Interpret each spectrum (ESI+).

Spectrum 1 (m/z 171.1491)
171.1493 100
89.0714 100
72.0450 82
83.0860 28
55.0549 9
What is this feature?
Likely formula C9H18N2O ([M+H]+, ion C9H19N2O+). It comes off at 12.8 min.
Candidates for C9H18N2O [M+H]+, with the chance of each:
  3-Cyclohexyl-1,1-dimethylurea, CN(C)C(=O)NC1CCCCC1: 0.28
  other: 0.72
Annotated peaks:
  55.0549 = C4H7+ loss of C5H12N2O
  72.0450 = C3H6NO+ loss of C6H13N
  83.0860 = C6H11+ loss of C3H8N2O
  89.0714 = C3H9N2O+ loss of C6H10
  171.1493 = C9H19N2O+ precursor

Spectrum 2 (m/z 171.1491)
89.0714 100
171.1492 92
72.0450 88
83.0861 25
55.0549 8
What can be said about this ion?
Likely formula C9H18N2O ([M+H]+, ion C9H19N2O+). It comes off at 12.9 min.
Candidates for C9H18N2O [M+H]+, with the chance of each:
  3-Cyclohexyl-1,1-dimethylurea, CN(C)C(=O)NC1CCCCC1: 0.28
  other: 0.72
Annotated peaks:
  55.0549 = C4H7+ loss of C5H12N2O
  72.0450 = C3H6NO+ loss of C6H13N
  83.0861 = C6H11+ loss of C3H8N2O
  89.0714 = C3H9N2O+ loss of C6H10
  171.1492 = C9H19N2O+ precursor

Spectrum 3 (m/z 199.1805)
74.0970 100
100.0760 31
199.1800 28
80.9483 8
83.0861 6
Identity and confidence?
Likely formula C11H22N2O ([M+H]+, ion C11H23N2O+). Likely class: Organic carbonic acids and derivatives. It comes off at 12.9 min.
Candidates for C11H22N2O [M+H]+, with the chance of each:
  3-cyclohexyl-1,1-diethylurea, CCN(CC)C(=O)NC1CCCCC1: 0.20
  other: 0.80
Annotated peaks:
  74.0970 = C4H12N+ loss of C7H11NO
  83.0861 = C6H11+ loss of C5H12N2O
  100.0760 = C5H10NO+ loss of C6H13N
  199.1800 = C11H23N2O+ precursor

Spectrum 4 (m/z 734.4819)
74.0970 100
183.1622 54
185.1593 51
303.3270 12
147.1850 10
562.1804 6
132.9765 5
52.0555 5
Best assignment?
Not annotated. It comes off at 12.9 min.

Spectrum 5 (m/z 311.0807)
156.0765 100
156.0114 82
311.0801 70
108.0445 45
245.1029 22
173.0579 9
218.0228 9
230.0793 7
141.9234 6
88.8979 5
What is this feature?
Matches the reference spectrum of Sulfadimethoxine. Formula C12H14N4O4S, ion [M+H]+, structure COc1cc(NS(=O)(=O)c2ccc(N)cc2)nc(OC)n1. (Benzene and substituted derivatives). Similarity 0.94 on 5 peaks. It comes off at 13.0 min.
Annotated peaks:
  108.0445 = C6H6NO+
  156.0114 = C6H6NO2S+ from *S(=O)(=O)c1ccc(N)cc1
  156.0765 = C6H10N3O2+ from *Nc1cc(OC)nc(OC)n1
  218.0228 = C6H8N3O4S+ from *S(=O)(=O)Nc1cc(OC)nc(OC)n1
  245.1029 = C12H13N4O2+ loss of H2O2S
  311.0801 = C12H15N4O4S+ precursor

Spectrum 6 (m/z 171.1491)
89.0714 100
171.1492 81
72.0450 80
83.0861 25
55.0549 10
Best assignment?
Likely formula C9H18N2O ([M+H]+, ion C9H19N2O+). It comes off at 13.0 min.
Candidates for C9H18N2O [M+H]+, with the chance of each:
  3-Cyclohexyl-1,1-dimethylurea, CN(C)C(=O)NC1CCCCC1: 0.28
  other: 0.72
Annotated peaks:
  55.0549 = C4H7+ loss of C5H12N2O
  72.0450 = C3H6NO+ loss of C6H13N
  83.0861 = C6H11+ loss of C3H8N2O
  89.0714 = C3H9N2O+ loss of C6H10
  171.1492 = C9H19N2O+ precursor

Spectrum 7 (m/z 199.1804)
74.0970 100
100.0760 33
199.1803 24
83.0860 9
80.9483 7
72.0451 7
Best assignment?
Likely formula C11H22N2O ([M+H]+, ion C11H23N2O+). It comes off at 13.0 min.
Candidates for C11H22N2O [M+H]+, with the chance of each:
  3-cyclohexyl-1,1-diethylurea, CCN(CC)C(=O)NC1CCCCC1: 0.20
  other: 0.80
Annotated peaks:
  72.0451 = C3H6NO+ loss of C8H17N
  74.0970 = C4H12N+ loss of C7H11NO
  83.0860 = C6H11+ loss of C5H12N2O
  100.0760 = C5H10NO+ loss of C6H13N
  199.1803 = C11H23N2O+ precursor

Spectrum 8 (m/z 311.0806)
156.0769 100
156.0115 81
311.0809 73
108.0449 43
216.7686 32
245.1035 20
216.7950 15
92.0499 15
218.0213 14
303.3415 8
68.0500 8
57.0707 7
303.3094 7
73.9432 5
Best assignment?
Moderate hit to Sulfadimethoxine, COc1cc(NS(=O)(=O)c2ccc(N)cc2)nc(OC)n1; C12H14N4O4S as [M+H]+. The formula is firmer than the structure. The spectrum does not separate it from Sulfadoxine (COc1ncnc(NS(=O)(=O)c2ccc(N)cc2)c1OC). Compound class: Benzene and substituted derivatives. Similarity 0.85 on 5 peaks. It comes off at 13.1 min.
Annotated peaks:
  108.0449 = C6H6NO+
  156.0115 = C6H6NO2S+ loss of C6H9N3O2
  156.0769 = C6H10N3O2+ loss of C6H5NO2S
  245.1035 = C12H13N4O2+ loss of H2O2S
  311.0809 = C12H15N4O4S+ precursor

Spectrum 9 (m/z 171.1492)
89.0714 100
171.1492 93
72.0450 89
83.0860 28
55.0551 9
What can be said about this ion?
Likely formula C9H18N2O ([M+H]+, ion C9H19N2O+). It comes off at 13.1 min.
Candidates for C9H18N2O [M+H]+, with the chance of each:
  3-Cyclohexyl-1,1-dimethylurea, CN(C)C(=O)NC1CCCCC1: 0.28
  other: 0.72
Annotated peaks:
  55.0551 = C4H7+ loss of C5H12N2O
  72.0450 = C3H6NO+ loss of C6H13N
  83.0860 = C6H11+ loss of C3H8N2O
  89.0714 = C3H9N2O+ loss of C6H10
  171.1492 = C9H19N2O+ precursor

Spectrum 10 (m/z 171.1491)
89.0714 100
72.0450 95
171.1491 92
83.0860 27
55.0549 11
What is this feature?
Likely formula C9H18N2O ([M+H]+, ion C9H19N2O+). It comes off at 13.2 min.
Candidates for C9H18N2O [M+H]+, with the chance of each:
  3-Cyclohexyl-1,1-dimethylurea, CN(C)C(=O)NC1CCCCC1: 0.28
  other: 0.72
Annotated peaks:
  55.0549 = C4H7+ loss of C5H12N2O
  72.0450 = C3H6NO+ loss of C6H13N
  83.0860 = C6H11+ loss of C3H8N2O
  89.0714 = C3H9N2O+ loss of C6H10
  171.1491 = C9H19N2O+ precursor

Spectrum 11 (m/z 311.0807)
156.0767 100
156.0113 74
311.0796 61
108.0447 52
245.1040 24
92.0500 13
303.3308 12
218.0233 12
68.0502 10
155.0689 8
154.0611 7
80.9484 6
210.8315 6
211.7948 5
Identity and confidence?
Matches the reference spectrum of Sulfadimethoxine. Formula C12H14N4O4S, ion [M+H]+, structure n1c(OC)cc(NS(=O)(=O)c2ccc(N)cc2)nc1OC. Alternative with the same formula: Sulfadoxine (COc1ncnc(NS(=O)(=O)c2ccc(N)cc2)c1OC). Belongs to Benzene and substituted derivatives. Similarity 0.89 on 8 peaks. It comes off at 13.3 min.
Annotated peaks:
  92.0500 = C6H6N+
  108.0447 = C6H6NO+
  154.0611 = C6H8N3O2+ loss of C6H7NO2S
  156.0113 = C6H6NO2S+ loss of C6H9N3O2
  156.0767 = C6H10N3O2+ loss of C6H5NO2S
  218.0233 = C6H8N3O4S+ loss of C6H7N
  245.1040 = C12H13N4O2+ loss of H2O2S
  311.0796 = C12H15N4O4S+ precursor

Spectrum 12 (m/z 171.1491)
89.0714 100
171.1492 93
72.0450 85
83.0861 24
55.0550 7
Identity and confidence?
Likely formula C9H18N2O ([M+H]+, ion C9H19N2O+). It comes off at 13.3 min.
Candidates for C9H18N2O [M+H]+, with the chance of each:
  3-Cyclohexyl-1,1-dimethylurea, CN(C)C(=O)NC1CCCCC1: 0.28
  other: 0.72
Annotated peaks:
  55.0550 = C4H7+ loss of C5H12N2O
  72.0450 = C3H6NO+ loss of C6H13N
  83.0861 = C6H11+ loss of C3H8N2O
  89.0714 = C3H9N2O+ loss of C6H10
  171.1492 = C9H19N2O+ precursor

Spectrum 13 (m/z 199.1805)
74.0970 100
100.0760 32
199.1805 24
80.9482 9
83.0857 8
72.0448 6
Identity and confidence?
Likely formula C11H22N2O ([M+H]+, ion C11H23N2O+). Likely class: Organic carbonic acids and derivatives. It comes off at 13.3 min.
Candidates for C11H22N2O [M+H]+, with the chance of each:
  3-cyclohexyl-1,1-diethylurea, CCN(CC)C(=O)NC1CCCCC1: 0.20
  other: 0.80
Annotated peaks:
  72.0448 = C3H6NO+ loss of C8H17N
  74.0970 = C4H12N+ loss of C7H11NO
  83.0857 = C6H11+ loss of C5H12N2O
  100.0760 = C5H10NO+ loss of C6H13N
  199.1805 = C11H23N2O+ precursor

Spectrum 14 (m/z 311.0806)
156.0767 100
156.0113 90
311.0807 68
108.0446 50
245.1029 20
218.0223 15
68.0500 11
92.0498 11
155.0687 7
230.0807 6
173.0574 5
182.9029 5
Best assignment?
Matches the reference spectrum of Sulfadimethoxine. Formula C12H14N4O4S, ion [M+H]+, structure S(=O)(=O)(Nc1cc(OC)nc(OC)n1)c1ccc(N)cc1. Class: Benzenoids > Benzene and substituted derivatives. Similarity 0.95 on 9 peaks. It comes off at 13.3 min.
Annotated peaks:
  92.0498 = C6H6N+ from *c1ccc(N)cc1
  108.0446 = C6H6NO+
  156.0113 = C6H6NO2S+ from *S(=O)(=O)c1ccc(N)cc1
  156.0767 = C6H10N3O2+ from *Nc1cc(OC)nc(OC)n1
  245.1029 = C12H13N4O2+ loss of H2O2S
  311.0807 = C12H15N4O4S+ precursor

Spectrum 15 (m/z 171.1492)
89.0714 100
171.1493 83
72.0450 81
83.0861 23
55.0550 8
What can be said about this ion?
Likely formula C9H18N2O ([M+H]+, ion C9H19N2O+). It comes off at 13.4 min.
Candidates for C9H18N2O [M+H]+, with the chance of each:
  3-Cyclohexyl-1,1-dimethylurea, CN(C)C(=O)NC1CCCCC1: 0.28
  other: 0.72
Annotated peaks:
  55.0550 = C4H7+ loss of C5H12N2O
  72.0450 = C3H6NO+ loss of C6H13N
  83.0861 = C6H11+ loss of C3H8N2O
  89.0714 = C3H9N2O+ loss of C6H10
  171.1493 = C9H19N2O+ precursor

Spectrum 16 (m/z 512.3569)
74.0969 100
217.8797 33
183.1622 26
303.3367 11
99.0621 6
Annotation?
Not annotated. It comes off at 13.4 min.

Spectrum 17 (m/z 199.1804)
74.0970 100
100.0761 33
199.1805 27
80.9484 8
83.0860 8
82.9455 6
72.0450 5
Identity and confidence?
Likely formula C11H22N2O ([M+H]+, ion C11H23N2O+). Likely class: Organic carbonic acids and derivatives. It comes off at 13.4 min.
Candidates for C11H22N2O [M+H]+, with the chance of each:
  3-cyclohexyl-1,1-diethylurea, CCN(CC)C(=O)NC1CCCCC1: 0.20
  other: 0.80
Annotated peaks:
  72.0450 = C3H6NO+ loss of C8H17N
  74.0970 = C4H12N+ loss of C7H11NO
  83.0860 = C6H11+ loss of C5H12N2O
  100.0761 = C5H10NO+ loss of C6H13N
  199.1805 = C11H23N2O+ precursor

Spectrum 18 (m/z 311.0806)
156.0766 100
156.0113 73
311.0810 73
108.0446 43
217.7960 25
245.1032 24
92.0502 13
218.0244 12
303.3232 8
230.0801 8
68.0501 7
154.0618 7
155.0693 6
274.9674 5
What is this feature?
Putatively Sulfadimethoxine (C12H14N4O4S, [M+H]+): COc1cc(NS(=O)(=O)c2ccc(N)cc2)nc(OC)n1. Compound class: Benzenoids > Benzene and substituted derivatives. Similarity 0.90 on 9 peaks. It comes off at 13.4 min.
Annotated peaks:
  92.0502 = C6H6N+ from *c1ccc(N)cc1
  108.0446 = C6H6NO+
  154.0618 = C6H8N3O2+ from *Nc1cc(OC)nc(OC)n1
  156.0113 = C6H6NO2S+ from *S(=O)(=O)c1ccc(N)cc1
  156.0766 = C6H10N3O2+ from *Nc1cc(OC)nc(OC)n1
  245.1032 = C12H13N4O2+ loss of H2O2S
  311.0810 = C12H15N4O4S+ precursor

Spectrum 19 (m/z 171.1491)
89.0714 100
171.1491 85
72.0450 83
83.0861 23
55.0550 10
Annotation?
Likely formula C9H18N2O ([M+H]+, ion C9H19N2O+). It comes off at 13.5 min.
Candidates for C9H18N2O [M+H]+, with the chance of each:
  3-Cyclohexyl-1,1-dimethylurea, CN(C)C(=O)NC1CCCCC1: 0.28
  other: 0.72
Annotated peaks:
  55.0550 = C4H7+ loss of C5H12N2O
  72.0450 = C3H6NO+ loss of C6H13N
  83.0861 = C6H11+ loss of C3H8N2O
  89.0714 = C3H9N2O+ loss of C6H10
  171.1491 = C9H19N2O+ precursor

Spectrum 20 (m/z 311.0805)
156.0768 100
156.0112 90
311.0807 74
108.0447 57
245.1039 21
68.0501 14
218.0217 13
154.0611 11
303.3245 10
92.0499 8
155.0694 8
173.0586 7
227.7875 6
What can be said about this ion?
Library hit: Sulfadimethoxine; C12H14N4O4S; [M+H]+; COc1cc(NS(=O)(=O)c2ccc(N)cc2)nc(OC)n1. Could also be Sulfadoxine (COc1ncnc(NS(=O)(=O)c2ccc(N)cc2)c1OC). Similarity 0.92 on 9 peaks. It comes off at 13.5 min.
Annotated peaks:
  92.0499 = C6H6N+
  108.0447 = C6H6NO+
  154.0611 = C6H8N3O2+ loss of C6H7NO2S
  156.0112 = C6H6NO2S+ loss of C6H9N3O2
  156.0768 = C6H10N3O2+ loss of C6H5NO2S
  245.1039 = C12H13N4O2+ loss of H2O2S
  311.0807 = C12H15N4O4S+ precursor

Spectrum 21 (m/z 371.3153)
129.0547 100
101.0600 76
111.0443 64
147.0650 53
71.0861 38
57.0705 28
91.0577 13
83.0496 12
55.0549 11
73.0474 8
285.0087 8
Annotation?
[M+H]+ of Di(2-ethylhexyl) adipate (C22H42O4); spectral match. CCCCC(CC)COC(=O)CCCCC(=O)OCC(CC)CCCC. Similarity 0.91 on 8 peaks. It comes off at 13.5 min.
Annotated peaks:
  55.0549 = C4H7+
  57.0705 = C4H9+ from *CCCC
  71.0861 = C5H11+
  83.0496 = C5H7O+
  101.0600 = C5H9O2+
  111.0443 = C6H7O2+
  129.0547 = C6H9O3+
  147.0650 = C6H11O4+

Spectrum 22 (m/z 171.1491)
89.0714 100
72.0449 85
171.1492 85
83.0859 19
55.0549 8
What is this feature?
Likely formula C9H18N2O ([M+H]+, ion C9H19N2O+). It comes off at 13.6 min.
Candidates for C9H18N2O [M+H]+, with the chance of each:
  3-Cyclohexyl-1,1-dimethylurea, CN(C)C(=O)NC1CCCCC1: 0.28
  other: 0.72
Annotated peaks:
  55.0549 = C4H7+ loss of C5H12N2O
  72.0449 = C3H6NO+ loss of C6H13N
  83.0859 = C6H11+ loss of C3H8N2O
  89.0714 = C3H9N2O+ loss of C6H10
  171.1492 = C9H19N2O+ precursor

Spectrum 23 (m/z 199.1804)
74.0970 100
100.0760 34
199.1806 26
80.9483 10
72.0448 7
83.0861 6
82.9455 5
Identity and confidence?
Likely formula C11H22N2O ([M+H]+, ion C11H23N2O+). Likely class: Organic carbonic acids and derivatives. It comes off at 13.6 min.
Candidates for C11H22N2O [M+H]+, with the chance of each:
  3-cyclohexyl-1,1-diethylurea, CCN(CC)C(=O)NC1CCCCC1: 0.20
  other: 0.80
Annotated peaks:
  72.0448 = C3H6NO+ loss of C8H17N
  74.0970 = C4H12N+ loss of C7H11NO
  83.0861 = C6H11+ loss of C5H12N2O
  100.0760 = C5H10NO+ loss of C6H13N
  199.1806 = C11H23N2O+ precursor

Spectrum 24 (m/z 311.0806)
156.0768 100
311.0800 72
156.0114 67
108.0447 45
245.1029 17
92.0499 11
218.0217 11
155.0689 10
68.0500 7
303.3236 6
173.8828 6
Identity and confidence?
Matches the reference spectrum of Sulfadimethoxine. Formula C12H14N4O4S, ion [M+H]+, structure COc1cc(NS(=O)(=O)c2ccc(N)cc2)nc(OC)n1. Could also be Sulfadoxine (COc1ncnc(NS(=O)(=O)c2ccc(N)cc2)c1OC). (Benzenoids > Benzene and substituted derivatives). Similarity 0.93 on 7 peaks. It comes off at 13.6 min.
Annotated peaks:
  92.0499 = C6H6N+
  108.0447 = C6H6NO+
  155.0689 = C6H9N3O2+•
  156.0114 = C6H6NO2S+ loss of C6H9N3O2
  156.0768 = C6H10N3O2+ loss of C6H5NO2S
  245.1029 = C12H13N4O2+ loss of H2O2S
  311.0800 = C12H15N4O4S+ precursor

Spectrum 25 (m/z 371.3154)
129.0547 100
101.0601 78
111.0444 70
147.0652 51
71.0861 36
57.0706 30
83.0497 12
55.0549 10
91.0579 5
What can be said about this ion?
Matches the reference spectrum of Di(2-ethylhexyl) adipate. Formula C22H42O4, ion [M+H]+, structure C(CCC(=O)OCC(CC)CCCC)CC(=O)OCC(CC)CCCC. Compound class: Lipids and lipid-like molecules / Fatty Acyls. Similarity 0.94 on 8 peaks. It comes off at 13.6 min.
Annotated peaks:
  55.0549 = C4H7+
  57.0706 = C4H9+ from *CCCC
  71.0861 = C5H11+
  83.0497 = C5H7O+
  101.0601 = C5H9O2+
  111.0444 = C6H7O2+
  129.0547 = C6H9O3+
  147.0652 = C6H11O4+

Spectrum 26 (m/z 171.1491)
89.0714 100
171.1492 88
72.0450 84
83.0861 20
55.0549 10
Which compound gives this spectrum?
Likely formula C9H18N2O ([M+H]+, ion C9H19N2O+). It comes off at 13.6 min.
Candidates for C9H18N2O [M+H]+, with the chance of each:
  3-Cyclohexyl-1,1-dimethylurea, CN(C)C(=O)NC1CCCCC1: 0.28
  other: 0.72
Annotated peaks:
  55.0549 = C4H7+ loss of C5H12N2O
  72.0450 = C3H6NO+ loss of C6H13N
  83.0861 = C6H11+ loss of C3H8N2O
  89.0714 = C3H9N2O+ loss of C6H10
  171.1492 = C9H19N2O+ precursor

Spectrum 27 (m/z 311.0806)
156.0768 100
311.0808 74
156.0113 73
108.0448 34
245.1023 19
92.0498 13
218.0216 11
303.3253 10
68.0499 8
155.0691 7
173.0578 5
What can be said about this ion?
C12H14N4O4S, seen as [M+H]+. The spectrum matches Sulfadimethoxine, COc1cc(NS(=O)(=O)c2ccc(N)cc2)nc(OC)n1 (MSI level 2). Class: Benzenoids / Benzene and substituted derivatives. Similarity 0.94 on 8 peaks. It comes off at 13.7 min.
Annotated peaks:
  92.0498 = C6H6N+ from *c1ccc(N)cc1
  108.0448 = C6H6NO+
  156.0113 = C6H6NO2S+ from *S(=O)(=O)c1ccc(N)cc1
  156.0768 = C6H10N3O2+ from *Nc1cc(OC)nc(OC)n1
  311.0808 = C12H15N4O4S+ precursor

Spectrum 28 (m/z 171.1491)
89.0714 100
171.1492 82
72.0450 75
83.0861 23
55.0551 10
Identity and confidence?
Likely formula C9H18N2O ([M+H]+, ion C9H19N2O+). It comes off at 13.7 min.
Candidates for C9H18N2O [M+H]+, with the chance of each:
  3-Cyclohexyl-1,1-dimethylurea, CN(C)C(=O)NC1CCCCC1: 0.28
  other: 0.72
Annotated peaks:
  55.0551 = C4H7+ loss of C5H12N2O
  72.0450 = C3H6NO+ loss of C6H13N
  83.0861 = C6H11+ loss of C3H8N2O
  89.0714 = C3H9N2O+ loss of C6H10
  171.1492 = C9H19N2O+ precursor

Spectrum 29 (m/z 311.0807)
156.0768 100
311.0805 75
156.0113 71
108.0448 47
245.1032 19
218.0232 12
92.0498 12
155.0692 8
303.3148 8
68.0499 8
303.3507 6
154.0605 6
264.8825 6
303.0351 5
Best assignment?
Sulfadimethoxine, C12H14N4O4S, [M+H]+, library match (level 2). SMILES COc1cc(NS(=O)(=O)c2ccc(N)cc2)nc(OC)n1 The isomer Sulfadoxine (COc1ncnc(NS(=O)(=O)c2ccc(N)cc2)c1OC) fits about as well. Compound class: Benzenoids > Benzene and substituted derivatives. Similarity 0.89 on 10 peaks. It comes off at 13.8 min.
Annotated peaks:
  92.0498 = C6H6N+
  108.0448 = C6H6NO+
  154.0605 = C6H8N3O2+ loss of C6H7NO2S
  156.0113 = C6H6NO2S+ loss of C6H9N3O2
  156.0768 = C6H10N3O2+ loss of C6H5NO2S
  218.0232 = C6H8N3O4S+ loss of C6H7N
  245.1032 = C12H13N4O2+ loss of H2O2S
  311.0805 = C12H15N4O4S+ precursor

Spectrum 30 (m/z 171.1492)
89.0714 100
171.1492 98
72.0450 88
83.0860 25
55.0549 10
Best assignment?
Likely formula C9H18N2O ([M+H]+, ion C9H19N2O+). It comes off at 13.8 min.
Candidates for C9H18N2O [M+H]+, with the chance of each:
  3-Cyclohexyl-1,1-dimethylurea, CN(C)C(=O)NC1CCCCC1: 0.28
  other: 0.72
Annotated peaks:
  55.0549 = C4H7+ loss of C5H12N2O
  72.0450 = C3H6NO+ loss of C6H13N
  83.0860 = C6H11+ loss of C3H8N2O
  89.0714 = C3H9N2O+ loss of C6H10
  171.1492 = C9H19N2O+ precursor

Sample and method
Mass spectrometer: Q Exactive HF
Study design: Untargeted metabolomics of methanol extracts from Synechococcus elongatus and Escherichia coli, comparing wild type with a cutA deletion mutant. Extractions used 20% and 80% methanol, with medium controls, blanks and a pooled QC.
This injection: run type: blank
Data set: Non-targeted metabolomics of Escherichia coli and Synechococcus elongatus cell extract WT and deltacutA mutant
